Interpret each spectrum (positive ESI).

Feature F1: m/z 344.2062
picco 344.2087: 0.66 (C17H30NO6+ (precursor))
picco 240.8808: 0.30
picco 239.1263: 0.27 (C13H19O4+ (C4H11NO2 lost))
picco 123.0427: 0.26 (C7H7O2+)
picco 100.1109: 0.39 (C6H14N+)
picco 95.0854: 0.57 (C7H11+)
picco 86.0956: 0.25 (C5H12N+)
picco 85.0280: 0.58 (C4H5O2+)
picco 72.0810: 0.24 (C4H10N+)
picco 60.0818: 1.00 (C3H10N+)
Best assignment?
[M+H]+ of CAR 10:2;O2, C17H29NO6 (rule-based lipid annotation). Only the carbons, unsaturation and extra oxygens of the chain are known.

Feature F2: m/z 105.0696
picco 79.0550: 0.10 (C6H7+ (C2H2 lost))
picco 77.0388: 1.00 (C6H5+ (C2H4 lost))
picco 77.0063: 0.03
picco 72.9361: 0.06
picco 65.0392: 0.04
picco 61.9974: 0.03
picco 61.0095: 0.05
picco 60.9868: 0.07
picco 51.0231: 0.43 (C4H3+ (C4H6 lost))
picco 46.9890: 0.08
Best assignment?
The ion is C8H9+.

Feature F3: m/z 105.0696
picco 79.0524: 0.13
picco 77.0387: 1.00 (C6H5+ (C2H4 lost))
picco 65.0382: 0.06 (C5H5+ (C3H4 lost))
picco 61.9994: 0.09
picco 61.0839: 0.04
picco 60.9865: 0.07
picco 60.9293: 0.04
picco 59.9311: 0.09
picco 56.9799: 0.04
picco 51.0236: 0.65 (C4H3+ (C4H6 lost))
What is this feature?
The ion is C8H9+.

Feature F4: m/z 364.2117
picco 364.2079: 0.11 (C20H30NO5+ (precursor))
picco 346.1991: 0.13 (C20H28NO4+ (H2O lost))
picco 277.0923: 0.11
picco 247.1472: 0.13 (C19H19+ (CH11NO5 lost))
picco 246.1474: 1.00 (C15H20NO2+ (C5H10O3 lost))
picco 228.1316: 0.08
picco 206.1151: 0.16
picco 160.1126: 0.11 (C11H14N+)
picco 123.0793: 0.16 (C8H11O+)
picco 101.0593: 0.15 (C5H9O2+)
Which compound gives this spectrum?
C20H30NO5+; most likely C20H29NO5 as [M+H]+. No structure assigned.

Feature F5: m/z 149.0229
picco 149.0229: 0.19 (C8H5O3+ (precursor))
picco 121.0271: 0.13 (C7H5O2+ (CO lost))
picco 114.9594: 0.15
picco 106.0777: 0.10
picco 93.0329: 0.29 (C6H5O+ (C2O2 lost))
picco 79.0551: 0.10
picco 67.0546: 0.18
picco 65.0391: 1.00 (C5H5+ (C3O3 lost))
picco 56.9433: 0.27
picco 43.0176: 0.13
Best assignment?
The ion is C8H5O3+.

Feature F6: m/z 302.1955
picco 302.1938: 0.42 (C15H28NO5+ (precursor))
picco 228.0707: 0.25
picco 199.0137: 0.25
picco 141.0891: 0.40
picco 123.0792: 0.34 (C8H11O+ (C7H17NO4 lost))
picco 112.0984: 0.24
picco 95.0858: 0.99 (C7H11+)
picco 85.0285: 1.00 (C4H5O2+)
picco 60.0813: 0.48 (C3H10N+)
picco 43.0174: 0.36 (C2H3O+)
Best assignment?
Lipid: CAR 8:1;O (C15H27NO5, [M+H]+).

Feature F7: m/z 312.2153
picco 312.2148: 0.12 (C17H30NO4+ (precursor))
picco 253.1421: 0.17 (C14H21O4+ (C3H9N lost))
picco 194.0139: 0.06
picco 144.1025: 0.10 (C7H14NO2+ (C10H16O2 lost))
picco 123.1171: 0.37 (C9H15+ (C8H15NO4 lost))
picco 87.0327: 0.07
picco 85.0285: 1.00 (C4H5O2+)
picco 84.0440: 0.07 (C4H6NO+)
picco 70.0645: 0.14 (C4H8N+)
picco 60.0808: 0.09 (C3H10N+)
Which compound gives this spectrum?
Lipid: CAR 10:2 (C17H29NO4, [M+H]+).

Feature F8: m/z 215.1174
picco 169.0743: 0.13
picco 166.0520: 0.06
picco 158.0596: 1.00 (C10H8NO+ (C3H7N lost))
picco 132.0438: 0.22 (C8H6NO+ (C5H9N lost))
picco 130.0648: 0.56 (C9H8N+ (C4H7NO lost))
picco 110.0731: 0.11
picco 102.0548: 0.06
picco 84.0828: 0.08
picco 72.0805: 0.06 (C4H10N+ (C9H5NO lost))
picco 56.9429: 0.07
What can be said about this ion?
C13H15N2O+; most likely C13H14N2O as [M+H]+. No structure assigned.

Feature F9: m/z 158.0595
picco 158.0587: 0.20 (C10H8NO+ (precursor))
picco 156.0436: 0.05
picco 130.0651: 1.00 (C9H8N+ (CO lost))
picco 115.0539: 0.06 (C9H7+ (HNCO lost))
picco 112.1131: 0.09
picco 103.0542: 0.20 (C8H7+ (C2HNO lost))
picco 84.9371: 0.06
picco 72.9874: 0.34
picco 60.9861: 0.06
picco 57.9361: 0.07
Best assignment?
The ion is C10H8NO+. May be an in-source fragment.

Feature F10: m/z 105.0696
picco 105.0728: 0.03
picco 103.0536: 0.15
picco 79.0548: 0.13 (C6H7+ (C2H2 lost))
picco 77.0385: 1.00 (C6H5+ (C2H4 lost))
picco 72.9498: 0.11
picco 61.9968: 0.04
picco 60.9874: 0.05
picco 59.9299: 0.05
picco 51.0236: 0.65 (C4H3+ (C4H6 lost))
picco 42.0420: 0.05
Identity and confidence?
The ion is C8H9+.

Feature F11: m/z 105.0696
picco 79.0542: 0.26 (C6H7+ (C2H2 lost))
picco 78.0357: 0.04
picco 77.0390: 1.00 (C6H5+ (C2H4 lost))
picco 76.9340: 0.04
picco 66.0474: 0.06
picco 60.9859: 0.10
picco 55.9340: 0.02
picco 51.0235: 0.80 (C4H3+ (C4H6 lost))
Best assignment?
The ion is C8H9+.

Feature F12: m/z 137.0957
picco 137.0954: 0.16 (C9H13O+ (precursor))
picco 109.1001: 0.10 (C8H13+ (CO lost))
picco 107.0725: 0.15
picco 81.0704: 0.20 (C6H9+ (C3H4O lost))
picco 67.0557: 0.11
picco 57.0710: 0.14 (C4H9+ (C5H4O lost))
picco 55.0534: 0.16 (C4H7+ (C5H6O lost))
picco 53.0393: 0.11 (C4H5+ (C5H8O lost))
picco 43.0184: 1.00 (C2H3O+ (C7H10 lost))
picco 41.0387: 0.23 (C3H5+ (C6H8O lost))
What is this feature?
The ion is C9H13O+.

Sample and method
Organism or sample type: Homo sapiens
Acquired on: 6545 Q-TOF LC/MS
Study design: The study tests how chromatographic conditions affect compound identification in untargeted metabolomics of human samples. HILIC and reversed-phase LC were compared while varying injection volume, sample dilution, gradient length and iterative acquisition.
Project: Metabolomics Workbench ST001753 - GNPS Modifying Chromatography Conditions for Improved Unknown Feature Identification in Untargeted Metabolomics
Keywords: GNPS
